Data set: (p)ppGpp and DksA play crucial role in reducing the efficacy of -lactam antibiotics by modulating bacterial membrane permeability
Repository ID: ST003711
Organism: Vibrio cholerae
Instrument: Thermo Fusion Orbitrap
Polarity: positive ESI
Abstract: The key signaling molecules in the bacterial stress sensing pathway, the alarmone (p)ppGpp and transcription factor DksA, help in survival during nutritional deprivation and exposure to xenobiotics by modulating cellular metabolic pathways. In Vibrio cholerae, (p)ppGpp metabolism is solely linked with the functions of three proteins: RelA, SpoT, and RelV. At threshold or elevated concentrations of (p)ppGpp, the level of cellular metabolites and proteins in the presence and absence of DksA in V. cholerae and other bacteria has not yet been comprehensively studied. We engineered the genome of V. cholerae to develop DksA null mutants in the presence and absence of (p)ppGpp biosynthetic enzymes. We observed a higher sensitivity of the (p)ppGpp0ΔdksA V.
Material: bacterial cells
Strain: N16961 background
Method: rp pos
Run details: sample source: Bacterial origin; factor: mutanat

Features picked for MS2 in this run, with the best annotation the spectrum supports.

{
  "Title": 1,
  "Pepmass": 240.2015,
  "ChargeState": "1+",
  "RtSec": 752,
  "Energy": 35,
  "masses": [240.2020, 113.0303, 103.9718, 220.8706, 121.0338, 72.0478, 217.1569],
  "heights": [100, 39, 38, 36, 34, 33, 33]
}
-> No confident match or formula.

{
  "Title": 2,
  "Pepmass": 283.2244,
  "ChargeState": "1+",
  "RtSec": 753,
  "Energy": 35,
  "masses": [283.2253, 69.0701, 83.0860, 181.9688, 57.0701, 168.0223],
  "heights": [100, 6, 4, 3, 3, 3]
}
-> C15H32NaO3+; most likely C15H32O3 as [M+Na]+. No structure assigned. Another ion of the same compound would help confirm this.
Peak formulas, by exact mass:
- 57.0701 C4H9+
- 69.0701 C5H9+
- 83.0860 C6H11+
- 283.2253 C15H32NaO3+ precursor

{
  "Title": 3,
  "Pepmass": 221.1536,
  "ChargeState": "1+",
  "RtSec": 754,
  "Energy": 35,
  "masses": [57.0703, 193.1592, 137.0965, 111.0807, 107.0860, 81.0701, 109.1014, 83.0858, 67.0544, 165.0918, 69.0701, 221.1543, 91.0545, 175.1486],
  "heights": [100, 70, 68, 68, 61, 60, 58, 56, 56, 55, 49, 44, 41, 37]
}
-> Composition C14H21O2+; not identified further.
Peak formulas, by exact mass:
- 57.0703 C4H9+ (C10H12O2 lost)
- 67.0544 C5H7+ (C9H14O2 lost)
- 69.0701 C5H9+ (C9H12O2 lost)
- 81.0701 C6H9+ (C8H12O2 lost)
- 83.0858 C6H11+ (C8H10O2 lost)
- 91.0545 C7H7+ (C7H14O2 lost)
- 107.0860 C8H11+ (C6H10O2 lost)
- 109.1014 C8H13+ (C6H8O2 lost)
- 111.0807 C7H11O+ (C7H10O lost)
- 137.0965 C9H13O+ (C5H8O lost)
- 165.0918 C10H13O2+ (C4H8 lost)
- 175.1486 C13H19+ (CH2O2 lost)
- 193.1592 C13H21O+ (CO lost)
- 221.1543 C14H21O2+ precursor

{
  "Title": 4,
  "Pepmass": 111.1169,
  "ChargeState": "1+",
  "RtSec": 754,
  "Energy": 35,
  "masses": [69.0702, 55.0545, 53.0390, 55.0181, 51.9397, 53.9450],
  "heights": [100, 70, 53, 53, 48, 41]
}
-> Composition C8H15+; not identified further.
Peak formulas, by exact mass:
- 53.0390 C4H5+ (C4H10 lost)
- 55.0545 C4H7+ (C4H8 lost)
- 69.0702 C5H9+ (C3H6 lost)

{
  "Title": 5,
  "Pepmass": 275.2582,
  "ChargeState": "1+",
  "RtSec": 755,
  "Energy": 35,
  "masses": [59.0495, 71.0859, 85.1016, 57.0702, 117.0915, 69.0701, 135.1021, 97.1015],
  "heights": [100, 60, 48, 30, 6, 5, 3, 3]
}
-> C16H35O3+; most likely C16H34O3 as [M+H]+. No structure assigned.
Peak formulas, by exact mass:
- 57.0702 C4H9+
- 59.0495 C3H7O+
- 69.0701 C5H9+
- 71.0859 C5H11+
- 85.1016 C6H13+ (C10H22O3 lost)
- 117.0915 C6H13O2+ (C10H22O lost)
Structure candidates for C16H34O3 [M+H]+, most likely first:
- 0.11 1-(1-decoxypropan-2-yloxy)propan-2-ol, CCCCCCCCCCOCC(C)OCC(C)O
- 0.08 CC(C)CCCC(C)CCOCC(C)OCC(C)O (in silico)
- 0.81 other
